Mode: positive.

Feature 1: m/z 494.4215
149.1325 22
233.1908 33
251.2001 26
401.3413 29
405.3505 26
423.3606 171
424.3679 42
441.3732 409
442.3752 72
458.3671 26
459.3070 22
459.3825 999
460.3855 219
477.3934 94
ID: The ion is C30H56NO4+. It comes off at 5.2 min.
Assigned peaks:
  423.3606 C30H47O+ loss of H9NO3
  441.3732 C30H49O2+ loss of 2 H2O + NH3
  459.3825 C30H51O3+ loss of H2O + NH3
  477.3934 C30H53O4+ loss of NH3

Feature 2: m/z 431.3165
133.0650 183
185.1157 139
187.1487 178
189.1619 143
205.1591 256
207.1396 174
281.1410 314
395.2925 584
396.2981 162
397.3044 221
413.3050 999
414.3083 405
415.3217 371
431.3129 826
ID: The ion is C27H43O4+. It comes off at 5.4 min.
Assigned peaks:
  133.0650 C9H9O+
  187.1487 C14H19+
  205.1591 C14H21O+
  395.2925 C27H39O2+ loss of 2 H2O
  413.3050 C27H41O3+ loss of H2O
  431.3129 precursor

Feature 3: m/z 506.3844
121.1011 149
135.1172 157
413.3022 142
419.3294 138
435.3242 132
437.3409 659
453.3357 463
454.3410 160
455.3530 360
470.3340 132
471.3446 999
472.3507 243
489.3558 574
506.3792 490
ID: Ion formula probably C30H52NO5+. It comes off at 5.4 min.
Assigned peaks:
  435.3242 C30H43O2+ loss of H9NO3
  453.3357 C30H45O3+ loss of 2 H2O + NH3
  471.3446 C30H47O4+ loss of H2O + NH3
  489.3558 C30H49O5+ loss of NH3
  506.3792 precursor

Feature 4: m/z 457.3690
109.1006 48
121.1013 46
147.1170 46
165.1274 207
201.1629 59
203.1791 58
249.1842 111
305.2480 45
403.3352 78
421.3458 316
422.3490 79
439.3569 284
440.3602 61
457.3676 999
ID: The ion is C30H49O3+. It comes off at 5.4 min.
Assigned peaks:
  109.1006 C8H13+
  165.1274 C11H17O+
  201.1629 C15H21+
  203.1791 C15H23+
  249.1842 C16H25O2+
  305.2480 C20H33O2+
  403.3352 C30H43+ loss of 3 H2O
  421.3458 C30H45O+ loss of 2 H2O
  439.3569 C30H47O2+ loss of H2O
  457.3676 precursor

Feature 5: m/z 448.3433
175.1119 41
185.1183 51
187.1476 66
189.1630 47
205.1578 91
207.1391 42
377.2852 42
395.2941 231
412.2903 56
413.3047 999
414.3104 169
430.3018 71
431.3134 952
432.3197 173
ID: Ion C27H46NO4+, likely [M+NH4]+ of C27H42O4; structure open. It comes off at 5.4 min.
Assigned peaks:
  175.1119 C12H15O+
  187.1476 C14H19+
  189.1630 C14H21+
  205.1578 C14H21O+
  377.2852 C27H37O+ loss of H9NO3
  395.2941 C27H39O2+ loss of 2 H2O + NH3
  413.3047 C27H41O3+ loss of H2O + NH3
  431.3134 C27H43O4+ loss of NH3

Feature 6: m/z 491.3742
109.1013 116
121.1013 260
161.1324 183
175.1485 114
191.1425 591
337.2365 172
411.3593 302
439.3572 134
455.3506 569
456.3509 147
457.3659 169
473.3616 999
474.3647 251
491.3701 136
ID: Ion formula probably C30H51O5+. It comes off at 5.3 min.
Assigned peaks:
  109.1013 C8H13+
  191.1425 C13H19O+
  337.2365 C20H33O4+
  455.3506 C30H47O3+ loss of 2 H2O
  473.3616 C30H49O4+ loss of H2O
  491.3701 precursor

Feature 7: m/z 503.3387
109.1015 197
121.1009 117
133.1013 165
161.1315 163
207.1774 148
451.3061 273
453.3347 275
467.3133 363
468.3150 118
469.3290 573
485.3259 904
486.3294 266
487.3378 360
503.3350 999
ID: The ion is C30H47O6+. It comes off at 5.4 min.
Assigned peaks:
  109.1015 C8H13+
  451.3061 C26H43O6+ loss of C4H4
  467.3133 C30H43O4+ loss of 2 H2O
  485.3259 C30H45O5+ loss of H2O
  503.3350 precursor

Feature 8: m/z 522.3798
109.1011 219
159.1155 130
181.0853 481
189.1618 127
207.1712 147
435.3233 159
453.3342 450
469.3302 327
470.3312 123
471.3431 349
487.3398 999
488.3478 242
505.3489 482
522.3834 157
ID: Ion C30H52NO6+, likely [M+NH4]+ of C30H48O6; structure open. It comes off at 5.3 min.
Assigned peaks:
  109.1011 C8H13+
  181.0853 C10H13O3+
  469.3302 C30H45O4+ loss of 2 H2O + NH3
  487.3398 C30H47O5+ loss of H2O + NH3
  488.3478 C30H48O5+•
  522.3834 precursor

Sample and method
Source given for the study: eudicotyledons
Mass spectrometer: Maxis II q-TOF
Preparation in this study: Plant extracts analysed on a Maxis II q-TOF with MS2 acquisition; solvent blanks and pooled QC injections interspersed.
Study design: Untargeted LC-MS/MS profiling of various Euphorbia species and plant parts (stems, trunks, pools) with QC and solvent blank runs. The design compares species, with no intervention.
Project: Various plant parts
